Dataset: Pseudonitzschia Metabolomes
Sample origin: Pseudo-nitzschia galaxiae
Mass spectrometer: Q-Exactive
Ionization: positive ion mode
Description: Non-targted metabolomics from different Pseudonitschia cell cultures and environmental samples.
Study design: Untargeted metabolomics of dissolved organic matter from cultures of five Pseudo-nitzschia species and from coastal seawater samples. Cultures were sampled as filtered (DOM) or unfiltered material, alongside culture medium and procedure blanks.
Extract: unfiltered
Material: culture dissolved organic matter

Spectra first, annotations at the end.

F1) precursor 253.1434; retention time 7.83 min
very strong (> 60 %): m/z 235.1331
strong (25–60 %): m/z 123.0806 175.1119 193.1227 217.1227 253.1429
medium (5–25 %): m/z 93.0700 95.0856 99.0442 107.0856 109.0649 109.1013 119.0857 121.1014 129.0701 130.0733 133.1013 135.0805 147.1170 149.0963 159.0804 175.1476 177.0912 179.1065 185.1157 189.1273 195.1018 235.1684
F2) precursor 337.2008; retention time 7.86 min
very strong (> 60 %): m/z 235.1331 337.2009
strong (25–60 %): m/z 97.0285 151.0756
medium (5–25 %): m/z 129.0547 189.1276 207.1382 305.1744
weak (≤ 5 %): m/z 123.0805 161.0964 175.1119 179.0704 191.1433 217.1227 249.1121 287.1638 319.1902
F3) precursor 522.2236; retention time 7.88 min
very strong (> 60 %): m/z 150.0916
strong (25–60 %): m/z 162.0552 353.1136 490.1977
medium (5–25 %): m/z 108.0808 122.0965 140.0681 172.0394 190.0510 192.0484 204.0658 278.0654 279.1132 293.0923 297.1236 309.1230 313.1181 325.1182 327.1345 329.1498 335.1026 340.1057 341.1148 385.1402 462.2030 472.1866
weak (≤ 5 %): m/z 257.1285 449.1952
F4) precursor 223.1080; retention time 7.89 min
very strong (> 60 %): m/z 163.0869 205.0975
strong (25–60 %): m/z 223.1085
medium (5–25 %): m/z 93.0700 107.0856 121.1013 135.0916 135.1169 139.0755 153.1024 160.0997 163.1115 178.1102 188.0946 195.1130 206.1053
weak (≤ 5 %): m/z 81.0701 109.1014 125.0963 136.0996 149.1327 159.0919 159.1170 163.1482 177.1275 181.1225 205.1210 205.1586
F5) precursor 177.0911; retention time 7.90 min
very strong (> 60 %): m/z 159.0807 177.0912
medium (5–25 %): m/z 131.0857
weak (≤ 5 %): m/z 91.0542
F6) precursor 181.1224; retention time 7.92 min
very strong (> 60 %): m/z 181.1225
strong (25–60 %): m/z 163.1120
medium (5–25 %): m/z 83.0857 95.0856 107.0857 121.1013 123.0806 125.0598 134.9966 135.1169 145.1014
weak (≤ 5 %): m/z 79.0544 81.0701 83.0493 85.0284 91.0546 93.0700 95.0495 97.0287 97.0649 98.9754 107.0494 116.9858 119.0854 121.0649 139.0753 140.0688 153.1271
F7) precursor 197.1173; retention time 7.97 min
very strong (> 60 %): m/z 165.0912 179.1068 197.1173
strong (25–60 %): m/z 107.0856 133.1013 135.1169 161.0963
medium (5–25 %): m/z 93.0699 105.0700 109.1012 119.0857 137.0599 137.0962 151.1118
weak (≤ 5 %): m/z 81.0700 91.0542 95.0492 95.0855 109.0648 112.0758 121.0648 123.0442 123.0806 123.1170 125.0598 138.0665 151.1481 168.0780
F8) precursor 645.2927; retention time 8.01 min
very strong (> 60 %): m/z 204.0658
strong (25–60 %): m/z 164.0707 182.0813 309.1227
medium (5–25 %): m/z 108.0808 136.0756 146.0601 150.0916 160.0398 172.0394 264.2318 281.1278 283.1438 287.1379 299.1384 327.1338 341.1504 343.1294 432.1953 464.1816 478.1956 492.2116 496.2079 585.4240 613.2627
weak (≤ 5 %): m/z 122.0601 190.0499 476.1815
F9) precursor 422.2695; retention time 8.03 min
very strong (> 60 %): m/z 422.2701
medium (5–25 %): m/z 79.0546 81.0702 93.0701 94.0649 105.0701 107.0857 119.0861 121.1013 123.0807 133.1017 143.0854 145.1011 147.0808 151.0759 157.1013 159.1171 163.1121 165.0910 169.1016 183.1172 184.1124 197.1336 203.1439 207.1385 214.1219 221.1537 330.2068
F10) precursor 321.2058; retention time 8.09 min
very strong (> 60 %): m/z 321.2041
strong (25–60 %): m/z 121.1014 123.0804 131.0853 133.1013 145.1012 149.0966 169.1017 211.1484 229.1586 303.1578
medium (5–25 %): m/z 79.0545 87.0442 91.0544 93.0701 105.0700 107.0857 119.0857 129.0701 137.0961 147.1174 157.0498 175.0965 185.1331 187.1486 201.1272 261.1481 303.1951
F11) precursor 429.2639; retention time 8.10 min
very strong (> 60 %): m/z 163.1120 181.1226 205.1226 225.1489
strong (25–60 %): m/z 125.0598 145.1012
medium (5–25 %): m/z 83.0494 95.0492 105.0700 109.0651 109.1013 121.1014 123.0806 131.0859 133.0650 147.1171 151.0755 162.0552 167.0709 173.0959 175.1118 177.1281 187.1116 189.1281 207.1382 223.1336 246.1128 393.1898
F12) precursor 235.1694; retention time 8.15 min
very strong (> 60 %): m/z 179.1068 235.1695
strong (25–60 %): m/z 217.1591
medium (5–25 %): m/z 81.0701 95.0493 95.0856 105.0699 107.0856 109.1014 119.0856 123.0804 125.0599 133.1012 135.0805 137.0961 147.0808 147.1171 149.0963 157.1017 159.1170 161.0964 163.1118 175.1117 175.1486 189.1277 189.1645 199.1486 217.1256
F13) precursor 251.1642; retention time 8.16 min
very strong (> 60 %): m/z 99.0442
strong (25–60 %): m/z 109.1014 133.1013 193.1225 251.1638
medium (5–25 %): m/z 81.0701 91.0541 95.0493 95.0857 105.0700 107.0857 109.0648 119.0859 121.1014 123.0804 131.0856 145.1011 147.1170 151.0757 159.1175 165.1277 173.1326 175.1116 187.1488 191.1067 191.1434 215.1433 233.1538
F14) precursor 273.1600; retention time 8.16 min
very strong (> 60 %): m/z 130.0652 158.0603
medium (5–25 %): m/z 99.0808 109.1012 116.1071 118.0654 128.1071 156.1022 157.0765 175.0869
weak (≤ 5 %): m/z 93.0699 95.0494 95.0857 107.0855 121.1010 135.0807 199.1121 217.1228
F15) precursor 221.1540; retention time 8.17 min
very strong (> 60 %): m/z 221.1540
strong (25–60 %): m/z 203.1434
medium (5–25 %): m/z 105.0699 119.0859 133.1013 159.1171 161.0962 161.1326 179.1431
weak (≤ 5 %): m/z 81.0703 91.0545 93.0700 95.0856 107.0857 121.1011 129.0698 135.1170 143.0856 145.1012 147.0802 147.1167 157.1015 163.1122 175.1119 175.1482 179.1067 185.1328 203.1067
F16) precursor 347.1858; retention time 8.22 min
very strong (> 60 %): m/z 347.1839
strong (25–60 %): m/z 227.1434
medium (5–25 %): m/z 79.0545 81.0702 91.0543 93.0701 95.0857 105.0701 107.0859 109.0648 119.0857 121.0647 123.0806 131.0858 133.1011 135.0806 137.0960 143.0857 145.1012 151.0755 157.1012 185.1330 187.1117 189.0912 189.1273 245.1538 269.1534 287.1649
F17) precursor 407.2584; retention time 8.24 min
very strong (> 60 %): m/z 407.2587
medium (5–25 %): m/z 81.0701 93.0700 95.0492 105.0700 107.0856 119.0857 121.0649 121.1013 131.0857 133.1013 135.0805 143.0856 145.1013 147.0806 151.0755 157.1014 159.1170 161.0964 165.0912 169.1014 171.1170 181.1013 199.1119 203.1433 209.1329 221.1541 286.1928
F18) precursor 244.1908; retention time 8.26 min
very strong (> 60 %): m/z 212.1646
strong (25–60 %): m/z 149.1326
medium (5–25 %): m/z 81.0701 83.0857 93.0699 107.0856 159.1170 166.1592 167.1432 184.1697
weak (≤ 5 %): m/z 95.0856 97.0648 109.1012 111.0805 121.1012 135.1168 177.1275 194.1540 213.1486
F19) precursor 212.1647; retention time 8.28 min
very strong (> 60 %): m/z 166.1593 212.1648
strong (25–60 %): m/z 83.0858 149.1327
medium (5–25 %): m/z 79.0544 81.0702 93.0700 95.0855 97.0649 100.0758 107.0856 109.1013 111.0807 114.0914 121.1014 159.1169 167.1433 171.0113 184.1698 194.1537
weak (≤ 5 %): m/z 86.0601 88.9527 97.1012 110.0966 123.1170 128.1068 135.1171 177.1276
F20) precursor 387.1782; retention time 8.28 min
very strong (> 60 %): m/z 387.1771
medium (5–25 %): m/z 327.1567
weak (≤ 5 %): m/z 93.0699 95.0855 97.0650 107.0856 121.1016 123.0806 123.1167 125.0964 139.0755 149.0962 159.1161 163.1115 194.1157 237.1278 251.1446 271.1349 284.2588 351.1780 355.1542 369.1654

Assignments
F1 (253.1434): Likely formula C14H20O4 ([M+H]+, ion C14H21O4+).
F2 (337.2008): Likely formula C19H28O5 ([M+H]+, ion C19H29O5+). (p = 0.83)
F3 (522.2236): Likely formula C28H31N3O7 ([M+H]+, ion C28H32N3O7+). (p = 0.96)
F4 (223.1080): Likely formula C11H14N2O3 ([M+H]+, ion C11H15N2O3+). (p = 0.92)
F5 (177.0911): Ion formula C11H13O2+; adduct and structure open.
F6 (181.1224): C11H16O2, [M+H]+: Dihydroactinidiolide or an isomer (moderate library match). CC1(C)CCCC2(C)OC(=O)C=C12. (Organoheterocyclic compounds > Benzofurans)
F7 (197.1173): Ion formula C11H17O3+; adduct and structure open. Likely class: Benzofurans.
F8 (645.2927): Likely formula C35H40N4O8 ([M+H]+, ion C35H41N4O8+). Likely class: Tetrapyrroles and derivatives. (p = 0.98).
Candidates for C35H40N4O8 [M+H]+, with the chance of each: CCc1c(Cc2[nH]c3c(c2C)C(=O)C(C(=O)OC)C3c2[nH]c(CC3NC(=O)C(C4CO4)=C3C)c(C)c2CCC(=O)O)[nH]c(C=O)c1C (in silico) (0.13) | C=CC1=C(C)C(Cc2[nH]c(C3c4[nH]c(Cc5[nH]c(C=O)c(C)c5CCO)c(C)c4C(=O)C3C(=O)OC)c(CCC(=O)O)c2C)NC1=O (0.09) | something else (0.78)
F9 (422.2695): Level 4: C27H36NO3+.
F10 (321.2058): Ion formula C19H29O4+; adduct and structure open.
F11 (429.2639): Best ion formula, uncertain: C26H37O5+. (p = 0.65)
F12 (235.1694): Likely formula C15H22O2 ([M+H]+, ion C15H23O2+).
F13 (251.1642): Ion formula C15H23O3+; adduct and structure open. (p = 1.00)
F14 (273.1600): Likely formula C16H20N2O2 ([M+H]+, ion C16H21N2O2+). Likely class: Indoles and derivatives.
Candidates for C16H20N2O2 [M+H]+, with the chance of each: N-[2-(1H-indol-3-yl)-2-oxoethyl]hexanamide, CCCCCC(=O)NCC(=O)c1c[nH]c2ccccc12 (0.31) | something else (0.69)
F15 (221.1540): Ion formula C14H21O2+; adduct and structure open.
F16 (347.1858): Ion formula C20H27O5+; adduct and structure open. (p = 0.99)
F17 (407.2584): Best ion formula, uncertain: C27H35O3+. (p = 0.84)
F18 (244.1908): Likely formula C13H25NO3 ([M+H]+, ion C13H26NO3+). Likely class: Fatty Acyls. (p = 1.00)
F19 (212.1647): Ion formula C12H22NO2+; adduct and structure open.
F20 (387.1782): Likely formula C20H28O6 ([M+Na]+, ion C20H28NaO6+). (p = 0.96)
